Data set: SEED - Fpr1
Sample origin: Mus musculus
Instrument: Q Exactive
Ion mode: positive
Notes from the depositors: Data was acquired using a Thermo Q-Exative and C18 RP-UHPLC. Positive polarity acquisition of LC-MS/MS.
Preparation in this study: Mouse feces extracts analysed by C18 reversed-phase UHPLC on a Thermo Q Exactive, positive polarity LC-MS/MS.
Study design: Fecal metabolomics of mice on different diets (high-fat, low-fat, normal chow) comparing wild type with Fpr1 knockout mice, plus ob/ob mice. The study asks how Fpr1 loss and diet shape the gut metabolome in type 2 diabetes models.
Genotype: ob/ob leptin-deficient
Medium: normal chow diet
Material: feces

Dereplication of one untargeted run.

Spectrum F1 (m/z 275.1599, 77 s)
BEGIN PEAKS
- 70.065 : 7 <C4H8N+>
- 72.081 : 6 <C4H10N+>
- 84.044 : 9 <C4H6NO+>
- 84.081 : 8 <C5H10N+>
- 84.960 : 4
- 86.097 : 100 <C5H12N+>
- 102.054 : 9 <C4H8NO2+>
- 105.967 : 4
- 110.091 : 4
- 114.066 : 4
- 116.071 : 5 <C5H10NO2+>
- 120.081 : 7 <C8H10N+>
- 144.066 : 40 <C6H10NO3+>
- 144.976 : 4
- 162.076 : 74 <C6H12NO4+>
- 232.928 : 5
- 275.162 : 14 <C12H23N2O5+ (precursor)>
END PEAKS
C12H23N2O5+; most likely C12H22N2O5 as [M+H]+. No structure assigned. Class: Carboxylic acids and derivatives.
Ranked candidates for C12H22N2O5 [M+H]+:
- COC(=O)C(CCC(=O)O)NC(=O)C(N)CC(C)C (in silico) 11%
- none of these 89%

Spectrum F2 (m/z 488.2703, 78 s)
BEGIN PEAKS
- 70.066 : 4 <C4H8N+>
- 72.081 : 31 <C4H10N+>
- 84.045 : 4
- 84.081 : 4
- 86.097 : 53 <C5H12N+>
- 101.071 : 3
- 102.055 : 6 <C4H8NO2+>
- 117.102 : 4
- 130.050 : 32 <C5H8NO3+>
- 140.068 : 4
- 147.076 : 100 <C5H11N2O3+>
- 215.139 : 36 <C10H19N2O3+>
- 229.117 : 4 <C10H17N2O4+>
- 243.134 : 59 <C11H19N2O4+>
- 246.145 : 60 <C10H20N3O4+>
- 342.201 : 4 <C16H28N3O5+>
- 406.496 : 3
- 431.526 : 3
END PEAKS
C21H38N5O8+; most likely C21H37N5O8 as [M+H]+. No structure assigned.

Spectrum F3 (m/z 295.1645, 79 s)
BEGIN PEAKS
- 84.045 : 2 <C4H6NO+>
- 84.081 : 2 <C5H10N+>
- 86.097 : 15 <C5H12N+>
- 91.054 : 4 <C7H7+>
- 119.049 : 6 <C8H7O+>
- 120.081 : 13 <C8H10N+>
- 121.064 : 3 <C8H9O+>
- 132.102 : 3 <C6H14NO2+>
- 136.076 : 100 <C8H10NO+>
- 137.079 : 4
- 166.086 : 8 <C9H12NO2+>
- 177.102 : 3 <C10H13N2O+>
- 249.159 : 3 <C14H21N2O2+ loss of CH2O2>
- 295.166 : 4 <C15H23N2O4+ (precursor)>
END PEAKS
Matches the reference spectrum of H-Tyr-Leu-OH. Formula C15H22N2O4, ion [M+H]+, structure CC(C)CC(NC(=O)C(N)Cc1ccc(O)cc1)C(=O)O. No standard was run, so an isomer is possible. Compound class: Organic acids and derivatives > Carboxylic acids and derivatives.

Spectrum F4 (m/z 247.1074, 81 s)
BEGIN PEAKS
- 84.081 : 7 <C5H10N+>
- 124.087 : 7
- 130.065 : 6 <C9H8N+>
- 132.081 : 8 <C9H10N+>
- 144.081 : 10 <C10H10N+>
- 146.060 : 7 <C9H8NO+>
- 155.118 : 7
- 156.081 : 100 <C11H10N+ loss of C2H5NO3>
- 160.076 : 9 <C10H10NO+ loss of C3H5NO2>
- 168.081 : 4
- 170.060 : 8 <C11H8NO+ loss of C2H7NO2>
- 174.092 : 18 <C11H12NO+ loss of C2H3NO2>
- 184.075 : 12 <C12H10NO+ loss of CH5NO2>
- 188.071 : 15 <C11H10NO2+ loss of C2H5NO>
- 202.086 : 12 <C12H12NO2+ loss of CH3NO>
- 224.928 : 6
- 229.098 : 8 <C13H13N2O2+ loss of H2O>
- 230.081 : 25 <C13H12NO3+ loss of NH3>
END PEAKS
C13H15N2O3+; most likely C13H14N2O3 as [M+H]+. No structure assigned.
Ranked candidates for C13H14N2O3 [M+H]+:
- O=C(O)C1Cc2c([nH]c3ccccc23)C(CO)N1 43%
- 2-amino-5-(1H-indol-3-yl)-4-oxopentanoic acid, NC(CC(=O)Cc1c[nH]c2ccccc12)C(=O)O 4%
- none of these 53%

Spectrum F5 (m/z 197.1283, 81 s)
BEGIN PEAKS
- 70.065 : 3
- 72.081 : 6 <C4H10N+>
- 81.070 : 2
- 84.081 : 29 <C5H10N+>
- 109.065 : 7 <C7H9O+ loss of C3H8N2O>
- 113.964 : 4
- 126.955 : 8
- 130.086 : 19 <C6H12NO2+ loss of C4H5N>
- 133.065 : 2
- 134.096 : 100 <C9H12N+ loss of CH5NO2>
- 135.099 : 5
- 137.060 : 24 <C8H9O2+ loss of C2H8N2>
- 144.966 : 5
- 149.962 : 3
- 151.076 : 3
- 154.087 : 2
- 174.985 : 34
- 197.128 : 41 <C10H17N2O2+ (precursor)>
END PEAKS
C10H17N2O2+; most likely C10H16N2O2 as [M+H]+. No structure assigned. Class: Carboxylic acids and derivatives.
Ranked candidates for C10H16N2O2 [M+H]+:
- alpha-Amino-1H-pyrrole-1-hexanoic acid, NC(CCCCn1cccc1)C(=O)O 36%
- Amyclenomycin, NC1C=CC(CCC(N)C(=O)O)C=C1 6%
- none of these 58%

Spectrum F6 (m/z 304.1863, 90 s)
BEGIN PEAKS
- 56.050 : 8 <C3H6N+>
- 70.066 : 11 <C4H8N+>
- 72.081 : 8 <C4H10N+>
- 74.060 : 13 <C3H8NO+>
- 84.081 : 42 <C5H10N+>
- 86.096 : 100 <C5H12N+>
- 116.071 : 47 <C5H10NO2+>
- 130.086 : 12 <C6H12NO2+>
- 134.081 : 93 <C5H12NO3+>
- 143.118 : 71 <C7H15N2O+>
- 173.127 : 7
- 201.087 : 8 <C8H13N2O4+>
- 229.155 : 14 <C11H21N2O3+ loss of C2H5NO2>
- 251.134 : 8
- 253.880 : 16
- 264.017 : 13
- 282.028 : 49
- 286.175 : 29 <C13H24N3O4+ loss of H2O>
END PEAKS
C13H26N3O5+; most likely C13H25N3O5 as [M+H]+. No structure assigned.

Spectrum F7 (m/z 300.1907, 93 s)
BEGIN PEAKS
- 70.065 : 100 <C4H8N+>
- 86.096 : 37 <C5H12N+>
- 116.071 : 90 <C5H10NO2+>
- 132.102 : 5 <C6H14NO2+>
- 141.102 : 38 <C7H13N2O+>
- 157.134 : 39 <C8H17N2O+>
- 169.097 : 33 <C8H13N2O2+>
- 185.128 : 10 <C9H17N2O2+>
- 203.140 : 6 <C9H19N2O3+ loss of C5H7NO>
- 300.191 : 12 <C14H26N3O4+ (precursor)>
END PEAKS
C14H26N3O4+; most likely C14H25N3O4 as [M+H]+. No structure assigned. Class: Carboxylic acids and derivatives.
Ranked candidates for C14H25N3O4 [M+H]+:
- Ala-Ile-Pro, CCC(C)C(NC(=O)C(C)N)C(=O)N1CCCC1C(=O)O 21%
- Ala-Leu-Pro, CC(C)CC(NC(=O)C(C)N)C(=O)N1CCCC1C(=O)O 7%
- none of these 72%

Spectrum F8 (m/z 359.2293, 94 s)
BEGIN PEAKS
- 70.065 : 19 <C4H8N+>
- 72.081 : 75 <C4H10N+>
- 83.060 : 20 <C4H7N2+>
- 84.045 : 20 <C4H6NO+>
- 86.096 : 94 <C5H12N+>
- 118.086 : 100 <C5H12NO2+>
- 129.066 : 44 <C5H9N2O2+>
- 169.133 : 11 <C9H17N2O+>
- 171.091 : 18 <C11H11N2+>
- 196.144 : 99 <C10H18N3O+>
- 197.129 : 77 <C10H17N2O2+>
- 199.180 : 28 <C11H23N2O+>
- 214.155 : 40 <C10H20N3O2+>
- 215.082 : 10
- 224.139 : 30 <C11H18N3O2+>
- 225.123 : 12 <C11H17N2O3+>
- 242.150 : 16 <C11H20N3O3+>
- 341.219 : 36 <C16H29N4O4+ loss of H2O>
END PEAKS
C16H31N4O5+; most likely C16H30N4O5 as [M+H]+. No structure assigned.
Ranked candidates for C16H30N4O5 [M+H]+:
- Gln-Leu-Val, CC(C)CC(NC(=O)C(N)CCC(N)=O)C(=O)NC(C(=O)O)C(C)C 12%
- Gln-Ile-Val, CCC(C)C(NC(=O)C(N)CCC(N)=O)C(=O)NC(C(=O)O)C(C)C 8%
- none of these 80%

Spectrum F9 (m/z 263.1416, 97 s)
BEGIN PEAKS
- 56.050 : 39 <C3H6N+>
- 61.011 : 12 <C2H5S+>
- 70.065 : 8 <C4H8N+>
- 74.060 : 3
- 84.081 : 6 <C5H10N+>
- 86.097 : 8 <C5H12N+>
- 104.053 : 100 <C4H10NS+>
- 116.070 : 3
- 132.081 : 3
- 132.102 : 4
- 169.133 : 5 <C9H17N2O+ loss of C2H6O2S>
- 176.070 : 2
- 188.071 : 6
- 215.139 : 9 <C10H19N2O3+ loss of CH4S>
- 219.113 : 2
- 238.040 : 3
- 256.051 : 2
- 263.141 : 14 <C11H23N2O3S+ (precursor)>
END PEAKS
C11H23N2O3S+; most likely C11H22N2O3S as [M+H]+. No structure assigned. Class: Carboxylic acids and derivatives.
Ranked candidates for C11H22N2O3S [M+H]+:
- methionylisoleucine, CCC(C)C(NC(=O)C(N)CCSC)C(=O)O 30%
- Met-Leu, CSCCC(N)C(=O)NC(CC(C)C)C(=O)O 17%
- none of these 53%

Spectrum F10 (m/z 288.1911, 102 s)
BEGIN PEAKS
- 70.065 : 3
- 72.081 : 20 <C4H10N+>
- 75.056 : 11 <C2H7N2O+>
- 84.081 : 6 <C5H10N+>
- 86.096 : 40 <C5H12N+>
- 90.977 : 12
- 118.086 : 8 <C5H12NO2+>
- 120.081 : 4
- 128.107 : 2
- 143.118 : 100 <C7H15N2O+>
- 144.122 : 3
- 171.113 : 20 <C8H15N2O2+>
- 237.909 : 7
END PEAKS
C13H26N3O4+; most likely C13H25N3O4 as [M+H]+. No structure assigned.
Ranked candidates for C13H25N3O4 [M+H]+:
- Gly-Ile-Val, CCC(C)C(NC(=O)CN)C(=O)NC(C(=O)O)C(C)C 23%
- Gly-Leu-Val, CC(C)CC(NC(=O)CN)C(=O)NC(C(=O)O)C(C)C 7%
- none of these 70%

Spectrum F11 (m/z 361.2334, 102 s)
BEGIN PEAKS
- 71.884 : 5
- 72.081 : 11 <C4H10N+>
- 84.081 : 79 <C5H10N+>
- 86.096 : 19 <C5H12N+>
- 113.920 : 5
- 126.073 : 5
- 130.086 : 66 <C6H12NO2+>
- 172.134 : 9 <C9H18NO2+>
- 195.062 : 6
- 232.156 : 7
- 301.211 : 62 <C15H29N2O4+ loss of C2H4O2>
- 361.233 : 100 <C17H33N2O6+ (precursor)>
END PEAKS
C17H33N2O6+; most likely C17H32N2O6 as [M+H]+. No structure assigned. Class: Carboxylic acids and derivatives.

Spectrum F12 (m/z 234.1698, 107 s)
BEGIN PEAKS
- 62.060 : 18 <C2H8NO+>
- 84.960 : 22
- 86.096 : 9 <C5H12N+>
- 95.086 : 7 <C7H11+>
- 102.970 : 6
- 104.070 : 6 <C4H10NO2+>
- 113.964 : 9
- 132.065 : 14 <C5H10NO3+>
- 146.117 : 7 <C7H16NO2+ loss of C4H8O2>
- 156.138 : 59 <C9H18NO+ loss of C2H6O3>
- 160.076 : 7
- 174.149 : 100 <C9H20NO2+ loss of C2H4O2>
- 179.106 : 7
- 193.930 : 7
- 210.951 : 40
- 216.159 : 31 <C11H22NO3+ loss of H2O>
- 228.961 : 18
- 234.170 : 62 <C11H24NO4+ (precursor)>
END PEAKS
C11H24NO4+; most likely C11H23NO4 as [M+H]+. No structure assigned. Class: Carboxylic acids and derivatives.

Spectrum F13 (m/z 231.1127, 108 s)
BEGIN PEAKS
- 72.081 : 4
- 74.024 : 5 <C2H4NO2+>
- 84.081 : 3
- 86.097 : 5
- 130.065 : 18 <C9H8N+ indolylmethyl (quinolinium)>
- 143.073 : 3
- 144.081 : 5 <C10H10N+ loss of C3H5NO2>
- 146.060 : 9 <C9H8NO+ loss of C4H7NO>
- 154.065 : 7 <C11H8N+ loss of C2H7NO2>
- 158.096 : 100 <C11H12N+ loss of C2H3NO2>
- 159.100 : 6
- 168.081 : 20 <C12H10N+ loss of CH5NO2>
- 188.071 : 28 <C11H10NO2+ loss of C2H5N>
- 208.955 : 4
- 214.086 : 28 <C13H12NO2+ loss of NH3>
- 231.113 : 15 <C13H15N2O2+ (precursor)>
END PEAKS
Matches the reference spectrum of Tetrahydroharman-3-carboxylic acid. Formula C13H14N2O2, ion [M+H]+, structure CC1NC(C(=O)O)Cc2c1[nH]c1ccccc21. Compound class: Harmala alkaloids.

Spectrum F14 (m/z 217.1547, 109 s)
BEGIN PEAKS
- 62.060 : 2
- 72.081 : 6 <C4H10N+>
- 86.096 : 100 <C5H12N+>
- 141.955 : 2
- 145.076 : 2
- 146.118 : 98 <C7H16NO2+ loss of C3H5NO>
- 157.134 : 30 <C8H17N2O+ loss of C2H4O2>
- 158.081 : 3
- 176.932 : 2
- 176.971 : 3
- 182.118 : 12 <C10H16NO2+ loss of H2O + NH3>
- 194.944 : 32
- 200.128 : 18 <C10H18NO3+ loss of NH3>
- 217.154 : 5 <C10H21N2O3+ (precursor)>
END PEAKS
C10H21N2O3+; most likely C10H20N2O3 as [M+H]+. No structure assigned.

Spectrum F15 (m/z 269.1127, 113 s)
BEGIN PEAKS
- 84.081 : 9 <C5H10N+>
- 86.096 : 3
- 130.086 : 4 <C6H12NO2+>
- 134.096 : 63 <C9H12N+>
- 135.100 : 3
- 160.075 : 3
- 161.107 : 39 <C10H13N2+>
- 162.091 : 3
- 178.086 : 86 <C10H12NO2+ loss of C2H5NO3>
- 179.090 : 4
- 179.118 : 4 <C10H15N2O+ loss of C2H2O4>
- 197.129 : 12 <C10H17N2O2+ loss of C2O3>
- 205.097 : 100 <C11H13N2O2+ loss of CH2O2 + H2O>
- 206.100 : 6
- 223.108 : 13 <C11H15N2O3+ loss of CH2O2>
- 225.124 : 4
- 269.112 : 15 <C12H17N2O5+ (precursor)>
END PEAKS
C12H17N2O5+; most likely C12H16N2O5 as [M+H]+. No structure assigned.
Ranked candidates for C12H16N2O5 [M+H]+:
- NC(CCCCn1c(C=O)ccc1C(=O)O)C(=O)O (in silico) 18%
- none of these 82%

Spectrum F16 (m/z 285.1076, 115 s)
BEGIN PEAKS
- 70.065 : 3
- 82.065 : 2
- 84.081 : 23 <C5H10N+>
- 86.096 : 5 <C5H12N+>
- 116.071 : 14 <C5H10NO2+>
- 130.086 : 12 <C6H12NO2+>
- 134.096 : 100 <C9H12N+>
- 135.100 : 5
- 143.118 : 6
- 151.123 : 3
- 178.086 : 7 <C10H12NO2+>
- 197.128 : 37 <C10H17N2O2+ loss of C2O4>
- 198.132 : 2
- 239.103 : 5 <C11H15N2O4+ loss of CH2O2>
END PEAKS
C12H17N2O6+ fits the precursor and fragments; [M+H]+ of C12H16N2O6. Structure not assigned.

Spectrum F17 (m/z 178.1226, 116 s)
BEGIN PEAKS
- 55.935 : 5
- 58.066 : 19 <C3H8N+>
- 88.022 : 6
- 91.054 : 13 <C7H7+ loss of C4H9NO>
- 113.963 : 4
- 115.979 : 2
- 119.049 : 47 <C8H7O+ loss of C3H9N>
- 128.950 : 10
- 131.975 : 9
- 132.969 : 3
- 135.945 : 5
- 146.962 : 6
- 149.985 : 4
- 153.956 : 2
- 155.975 : 7
- 159.969 : 2
- 172.952 : 4
- 178.123 : 100 <C11H16NO+ (precursor)>
END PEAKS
Composition C11H16NO+; not identified further.
Ranked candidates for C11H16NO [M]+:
- (2-formylphenyl)methyl-trimethylazanium, C[N+](C)(C)Cc1ccccc1C=O 28%
- trimethyl(phenacyl)azanium, C[N+](C)(C)CC(=O)c1ccccc1 17%
- (3-formylphenyl)methyl-trimethylazanium, C[N+](C)(C)Cc1cccc(C=O)c1 11%
- (4-formylphenyl)methyl-trimethylazanium, C[N+](C)(C)Cc1ccc(C=O)cc1 7%
- none of these 37%

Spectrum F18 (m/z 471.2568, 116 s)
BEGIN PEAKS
- 70.065 : 100 <C4H8N+>
- 84.044 : 17 <C4H6NO+>
- 86.097 : 19 <C5H12N+>
- 101.071 : 53 <C4H9N2O+>
- 120.080 : 18 <C8H10N+>
- 132.102 : 17 <C6H14NO2+>
- 166.062 : 19 <C7H8N3O2+>
- 195.077 : 29 <C9H11N2O3+>
- 197.128 : 21 <C10H17N2O2+>
- 226.118 : 20 <C10H16N3O3+>
- 242.150 : 26 <C11H20N3O3+>
- 243.134 : 34 <C11H19N2O4+>
- 260.160 : 10 <C11H22N3O4+>
- 306.108 : 25
- 323.135 : 10 <C14H19N4O5+>
- 357.213 : 32 <C16H29N4O5+>
- 437.203 : 19
- 471.252 : 19 <C20H35N6O7+ (precursor)>
END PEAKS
C20H35N6O7+; most likely C20H34N6O7 as [M+H]+. No structure assigned.
Ranked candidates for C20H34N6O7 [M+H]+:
- CC(C)CC(NC(=O)C(CCC(N)=O)NC(=O)C1CCCN1C(=O)C(N)CC(N)=O)C(=O)O (in silico) 9%
- CCC(C)C(NC(=O)C(CCC(N)=O)NC(=O)C1CCCN1C(=O)C(N)CC(N)=O)C(=O)O (in silico) 4%
- none of these 87%

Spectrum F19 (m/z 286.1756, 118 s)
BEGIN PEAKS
- 70.065 : 18 <C4H8N+>
- 72.081 : 6 <C4H10N+>
- 74.072 : 2
- 84.081 : 11 <C5H10N+>
- 86.096 : 37 <C5H12N+>
- 100.076 : 2
- 116.071 : 100 <C5H10NO2+>
- 120.081 : 6 <C8H10N+>
- 130.087 : 4 <C6H12NO2+>
- 134.096 : 28 <C9H12N+>
- 135.100 : 4
- 143.118 : 37 <C7H15N2O+>
- 171.113 : 6 <C8H15N2O2+>
- 197.128 : 11 <C10H17N2O2+ loss of C3H7NO2>
- 254.150 : 16 <C12H20N3O3+ loss of CH4O>
- 286.176 : 19 <C13H24N3O4+ (precursor)>
END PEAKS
C13H24N3O4+; most likely C13H23N3O4 as [M+H]+. No structure assigned. Class: Carboxylic acids and derivatives.
Ranked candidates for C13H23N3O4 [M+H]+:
- Gly-Ile-Pro, CCC(C)C(NC(=O)CN)C(=O)N1CCCC1C(=O)O 24%
- none of these 76%

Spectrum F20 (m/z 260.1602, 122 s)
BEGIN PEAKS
- 57.070 : 3
- 70.065 : 12 <C4H8N+>
- 71.049 : 5 <C4H7O+>
- 84.081 : 13 <C5H10N+>
- 86.097 : 100 <C5H12N+>
- 87.055 : 20 <C3H7N2O+>
- 98.060 : 3
- 113.060 : 13 <C6H9O2+>
- 115.050 : 11 <C4H7N2O2+>
- 129.102 : 3
- 130.086 : 3
- 131.070 : 3
- 132.102 : 3
- 136.076 : 8 <C8H10NO+>
- 143.118 : 13 <C7H15N2O+>
- 146.117 : 76 <C7H16NO2+>
- 203.139 : 11 <C9H19N2O3+ loss of C2H3NO>
- 237.908 : 12
END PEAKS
C11H22N3O4+; most likely C11H21N3O4 as [M+H]+. No structure assigned. Class: Carboxylic acids and derivatives.
